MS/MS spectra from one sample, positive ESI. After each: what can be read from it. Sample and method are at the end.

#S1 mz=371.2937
> 371.2939;100 (C25H39O2+ precursor)
> 95.0858;49 (C7H11+)
> 109.1012;42 (C8H13+)
> 107.0855;30 (C8H11+)
> 81.0702;26 (C6H9+)
> 121.1010;25
> 205.1943;24 (C15H25+)
> 123.1166;22
> 135.1165;20
> 137.1321;20
> 93.0701;19 (C7H9+)
> 149.1320;18 (C11H17+)
> 287.1996;13 (C19H27O2+ loss of C6H12)
> 119.0853;13 (C9H11+)
> 315.2316;13 (C21H31O2+ loss of C4H8)
> 105.0698;13 (C8H9+)
> 133.1009;13 (C10H13+)
> 179.1060;9 (C11H15O2+)
> 163.1478;8 (C12H19+)
> 301.2162;8 (C20H29O2+ loss of C5H10)
> 125.0595;7 (C7H9O2+)
> 147.1164;7 (C11H15+)
Which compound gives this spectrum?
Ion formula C25H39O2+; adduct and structure open. Estimated probability 1.00. RT = 16.1 min

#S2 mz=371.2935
> 371.2935;100 (C25H39O2+ precursor)
> 95.0856;41 (C7H11+)
> 109.1012;35 (C8H13+)
> 205.1944;27 (C15H25+)
> 107.0854;26 (C8H11+)
> 81.0702;21 (C6H9+)
> 123.1166;21
> 121.1010;20
> 149.1321;19 (C11H17+)
> 137.1320;17
> 135.1163;17
> 93.0698;16 (C7H9+)
> 315.2314;15 (C21H31O2+ loss of C4H8)
> 105.0697;11 (C8H9+)
> 119.0853;11 (C9H11+)
> 163.1477;9 (C12H19+)
> 133.1003;8 (C10H13+)
> 287.1995;8 (C19H27O2+ loss of C6H12)
> 301.2151;8 (C20H29O2+ loss of C5H10)
> 147.1167;7 (C11H15+)
> 179.1060;7 (C11H15O2+)
> 167.1061;7 (C10H15O2+)
What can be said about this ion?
Ion formula C25H39O2+; adduct and structure open. Estimated probability 1.00. RT = 16.2 min

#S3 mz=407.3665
> 407.3669;100 (C30H47+ precursor)
> 109.1011;38 (C8H13+)
> 95.0857;29 (C7H11+)
> 121.1012;26
> 123.1165;25
> 135.1167;22
> 107.0857;21 (C8H11+)
> 159.1163;18 (C12H15+)
> 157.1005;18 (C12H13+)
> 81.0700;17 (C6H9+)
> 405.3367;17
> 93.0701;16 (C7H9+)
> 149.1327;15 (C11H17+)
> 173.1320;14 (C13H17+)
> 119.0857;14 (C9H11+)
> 161.1321;14 (C12H17+)
> 391.3362;14 (C29H43+ loss of CH4)
> 133.1013;13 (C10H13+)
> 147.1163;13 (C11H15+)
> 163.1472;13 (C12H19+)
> 145.1002;13 (C11H13+)
> 199.1473;12 (C15H19+)
Identity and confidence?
Ion formula C30H47+; adduct and structure open. Estimated probability 0.97. RT = 16.1 min

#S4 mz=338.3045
> 338.3051;100 (C21H40NO2+ precursor)
> 110.0596;25 (C6H8NO+)
> 320.2947;10 (C21H38NO+ loss of H2O)
> 109.1007;7 (C8H13+)
> 95.0855;6 (C7H11+)
> 124.0755;5 (C7H10NO+)
> 81.0706;4 (C6H9+)
> 83.0861;4 (C6H11+)
> 128.0705;4 (C6H10NO2+)
> 112.0753;4 (C6H10NO+)
Which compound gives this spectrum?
Ion formula C21H40NO2+; adduct and structure open. Estimated probability 1.00. RT = 16.1 min

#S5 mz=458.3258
> 458.3248;100 (C28H44NO4+ precursor)
> 95.0854;23 (C7H11+)
> 137.1318;20
> 109.1008;13 (C8H13+)
> 81.0700;12 (C6H9+)
> 440.3143;10 (C28H42NO3+ loss of H2O)
> 121.1006;10
> 105.0696;8 (C8H9+)
> 107.0852;8 (C8H11+)
> 191.1784;8 (C14H23+)
> 123.1163;8
> 119.0851;7 (C9H11+)
> 135.1162;7
> 93.0699;7 (C7H9+)
> 412.3192;7 (C27H42NO2+ loss of CH2O2)
> 131.0849;6 (C10H11+)
> 151.0745;5 (C9H11O2+)
> 149.1317;5 (C11H17+)
> 168.0645;4 (C8H10NO3+)
> 133.1005;4 (C10H13+)
> 177.0900;4 (C11H13O2+)
> 159.0798;4 (C11H11O+)
What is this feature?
Ion formula C28H44NO4+; adduct and structure open. Estimated probability 0.97. RT = 16.2 min

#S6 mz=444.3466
> 444.3466;100 (C28H46NO3+ precursor)
> 121.0646;86 (C8H9O+)
> 122.0684;7
> 95.0856;6 (C7H11+)
> 93.0699;6 (C7H9+)
> 103.0544;5 (C8H7+)
> 137.1322;5
> 109.1014;3
> 91.0543;3
> 427.3233;3
> 107.0855;3
> 81.0702;3
> 121.1012;2
> 123.1166;2
> 135.1164;2
> 426.3366;2
> 119.0854;2
Best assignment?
Ion formula C28H46NO3+; adduct and structure open. Estimated probability 0.99. RT = 16.1 min

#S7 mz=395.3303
> 395.3302;100 (C28H43O+ precursor)
> 125.1321;47 (C9H17+)
> 69.0705;31 (C5H9+)
> 377.3199;25 (C28H41+ loss of H2O)
> 251.1791;20 (C19H23+)
> 83.0859;18 (C6H11+)
> 311.2362;17 (C22H31O+ loss of C6H12)
> 269.1889;15 (C19H25O+)
> 211.1476;14 (C16H19+)
> 253.1943;14 (C19H25+)
> 271.2047;12 (C19H27O+)
> 393.2762;11
> 157.1009;11 (C12H13+)
> 109.1013;10 (C8H13+)
> 199.1471;9 (C15H19+)
> 95.0858;8 (C7H11+)
> 378.3228;7
> 81.0701;7 (C6H9+)
> 197.1313;7 (C15H17+)
> 159.1161;7 (C12H15+)
> 213.1628;7 (C16H21+)
> 293.2260;7 (C22H29+)
Best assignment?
Ion formula C28H43O+; adduct and structure open. Estimated probability 1.00. RT = 16.1 min

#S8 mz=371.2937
> 371.2937;100 (C25H39O2+ precursor)
> 95.0855;49 (C7H11+)
> 109.1009;39 (C8H13+)
> 107.0854;33 (C8H11+)
> 287.1994;30 (C19H27O2+ loss of C6H12)
> 121.1009;29
> 205.1943;27 (C15H25+)
> 81.0702;26 (C6H9+)
> 135.1165;26
> 123.1167;25
> 93.0700;24 (C7H9+)
> 133.1008;22 (C10H13+)
> 149.1320;21 (C11H17+)
> 137.1320;18
> 105.0701;18 (C8H9+)
> 119.0853;16 (C9H11+)
> 289.2148;13 (C19H29O2+ loss of C6H10)
> 147.1163;12 (C11H15+)
> 315.2308;11 (C21H31O2+ loss of C4H8)
> 273.1843;11 (C18H25O2+ loss of C7H14)
> 369.2788;10
> 91.0546;10 (C7H7+)
Best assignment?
Ion formula C25H39O2+; adduct and structure open. Class: Prenol lipids. Estimated probability 1.00. RT = 16.1 min

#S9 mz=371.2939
> 371.2939;100 (C25H39O2+ precursor)
> 95.0856;32 (C7H11+)
> 107.0854;30 (C8H11+)
> 205.1947;30 (C15H25+)
> 109.1012;28 (C8H13+)
> 287.2002;28 (C19H27O2+ loss of C6H12)
> 121.1010;24
> 135.1162;21
> 123.1167;20
> 149.1321;20 (C11H17+)
> 369.2778;19
> 119.0852;19 (C9H11+)
> 105.0698;18 (C8H9+)
> 133.1007;17 (C10H13+)
> 315.2310;17 (C21H31O2+ loss of C4H8)
> 93.0698;17 (C7H9+)
> 81.0705;15 (C6H9+)
> 273.1844;14 (C18H25O2+ loss of C7H14)
> 289.2162;13 (C19H29O2+ loss of C6H10)
> 137.1319;13
> 147.1163;13 (C11H15+)
> 163.1473;12 (C12H19+)
Annotation?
Ion formula C25H39O2+; adduct and structure open. Estimated probability 1.00. RT = 16.1 min

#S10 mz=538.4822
> 538.4819;100 (C33H64NO4+ precursor)
> 85.0287;48 (C4H5O2+)
> 137.1319;5
> 144.1021;4 (C7H14NO2+)
> 95.0854;4 (C7H11+)
> 535.3606;3
> 535.9316;3
> 536.4349;2
> 109.1006;2 (C8H13+)
> 86.0318;2
Annotation?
Ion formula C33H64NO4+; adduct and structure open. Class: Fatty Acyls. Estimated probability 0.94. RT = 16.2 min

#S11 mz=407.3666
> 407.3661;100 (C30H47+ precursor)
> 109.1010;24 (C8H13+)
> 95.0855;22 (C7H11+)
> 121.1010;18
> 107.0854;18 (C8H11+)
> 123.1166;17
> 135.1163;16
> 147.1164;16 (C11H15+)
> 149.1318;16 (C11H17+)
> 133.1007;13 (C10H13+)
> 81.0703;13 (C6H9+)
> 119.0853;11 (C9H11+)
> 93.0701;11 (C7H9+)
> 159.1167;11 (C12H15+)
> 137.1318;10
> 161.1319;10 (C12H17+)
> 145.1007;10 (C11H13+)
> 105.0697;9 (C8H9+)
> 173.1319;9 (C13H17+)
> 175.1469;9 (C13H19+)
> 199.1473;8 (C15H19+)
> 201.1630;8 (C15H21+)
Annotation?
Ion formula C30H47+; adduct and structure open. Estimated probability 0.97. RT = 16.1 min

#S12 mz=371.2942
> 371.2940;100 (C25H39O2+ precursor)
> 95.0858;41 (C7H11+)
> 109.1013;39 (C8H13+)
> 205.1944;38 (C15H25+)
> 107.0858;35 (C8H11+)
> 135.1167;26
> 121.1012;26
> 149.1326;25 (C11H17+)
> 123.1168;23
> 369.2782;22
> 93.0701;20 (C7H9+)
> 315.2317;18 (C21H31O2+ loss of C4H8)
> 287.2004;17 (C19H27O2+ loss of C6H12)
> 105.0701;16 (C8H9+)
> 119.0854;16 (C9H11+)
> 133.1009;15 (C10H13+)
> 137.1322;15
> 81.0703;14 (C6H9+)
> 205.1221;13 (C13H17O2+)
> 273.1842;13 (C18H25O2+ loss of C7H14)
> 147.1161;12 (C11H15+)
> 191.1063;11 (C12H15O2+)
Best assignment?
Ion formula C25H39O2+; adduct and structure open. Estimated probability 1.00. RT = 16.0 min

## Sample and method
Sample origin: Tethya (sponge)
Preparation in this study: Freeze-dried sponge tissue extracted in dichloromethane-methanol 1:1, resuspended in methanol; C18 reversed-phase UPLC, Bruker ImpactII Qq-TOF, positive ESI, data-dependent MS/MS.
Sample metadata: setting: Solomon Islands; extract: dichloromethane-methanol (1:1); material: frozen sponge tissue; method: C18 reversed phase, positive ESI, Bruker ImpactII Qq-TOF
Data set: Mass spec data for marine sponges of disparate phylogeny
Keywords: Marine sponge, Natural products
Repository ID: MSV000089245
